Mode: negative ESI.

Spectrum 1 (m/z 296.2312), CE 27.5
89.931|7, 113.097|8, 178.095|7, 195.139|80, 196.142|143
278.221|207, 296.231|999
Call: Unknown.

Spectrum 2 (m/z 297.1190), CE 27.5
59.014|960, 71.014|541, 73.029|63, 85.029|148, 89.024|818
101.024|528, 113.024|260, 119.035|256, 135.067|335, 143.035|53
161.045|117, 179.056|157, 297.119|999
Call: Composition C11H21O9-; not identified further. Confidence 1.00.
Fragment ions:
  297.119 = precursor
  179.056 = C6H11O6-
  161.045 = C6H9O5-
  143.035 = C6H7O4-
  135.067 = C5H11O4-
  119.035 = C4H7O4-
  113.024 = C5H5O3-
  101.024 = C4H5O3-
  89.024 = C3H5O3-
  85.029 = C4H5O2-
  73.029 = C3H5O2-
  71.014 = C3H3O2-
  59.014 = C2H3O2-

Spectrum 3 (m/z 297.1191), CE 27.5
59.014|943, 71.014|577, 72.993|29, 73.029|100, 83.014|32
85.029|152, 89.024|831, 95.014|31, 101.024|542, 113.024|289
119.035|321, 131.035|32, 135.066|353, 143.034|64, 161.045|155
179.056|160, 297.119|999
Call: Composition C11H21O9-; not identified further. Confidence 1.00.
Fragment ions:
  297.119 = precursor
  179.056 = C6H11O6-
  161.045 = C6H9O5-
  143.034 = C6H7O4-
  135.066 = C5H11O4-
  119.035 = C4H7O4-
  113.024 = C5H5O3-
  101.024 = C4H5O3-
  89.024 = C3H5O3-
  85.029 = C4H5O2-
  73.029 = C3H5O2-
  71.014 = C3H3O2-
  59.014 = C2H3O2-

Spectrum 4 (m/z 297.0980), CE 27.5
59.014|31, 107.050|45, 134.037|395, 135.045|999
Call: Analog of Hydroxytyrosol 1-O-glucoside (OCC1OC(OCCc2ccc(O)c(O)c2)C(O)C(O)C1O); mass difference -18.0106, -H2O. Ion formula C14H17O7-. The link is tentative.
Fragment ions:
  135.045 = C8H7O2-
  134.037 = C8H6O2-•
  107.050 = C7H7O-
  59.014 = C2H3O2-

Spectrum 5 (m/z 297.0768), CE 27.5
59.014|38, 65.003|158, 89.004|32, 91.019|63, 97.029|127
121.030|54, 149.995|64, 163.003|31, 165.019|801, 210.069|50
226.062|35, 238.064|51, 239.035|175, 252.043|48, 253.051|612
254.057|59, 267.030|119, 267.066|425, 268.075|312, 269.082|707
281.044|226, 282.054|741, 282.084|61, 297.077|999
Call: Likely formula C17H14O5 ([M-H]-, ion C17H13O5-). Class: Isoflavonoids. Confidence 0.99.
Fragment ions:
  297.077 = precursor
  282.054 = C16H10O5-•
  269.082 = C16H13O4- (loss of CO)
  268.075 = C16H12O4-•
  267.066 = C16H11O4- (loss of CH2O)
  253.051 = C15H9O4- (loss of C2H4O)
  165.019 = C8H5O4-
  121.030 = C7H5O2-
  97.029 = C5H5O2-
  65.003 = C4HO-
  59.014 = C2H3O2-
Possible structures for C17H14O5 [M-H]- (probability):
  Apigenin dimethyl ether, COc1ccc(-c2cc(=O)c3c(O)cc(OC)cc3o2)cc1 0.35
  COc1cc(O)c2c(c1)OCC(=Cc1ccc(O)cc1)C2=O 0.05
  something else 0.60

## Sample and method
Species named by the depositors: Taxus wallichiana var. chinensis
Instrument: Q Exactive
Data set: Reference metabolome of Taxus wallichiana var. chinensis, several tissues, redundant spectra removed
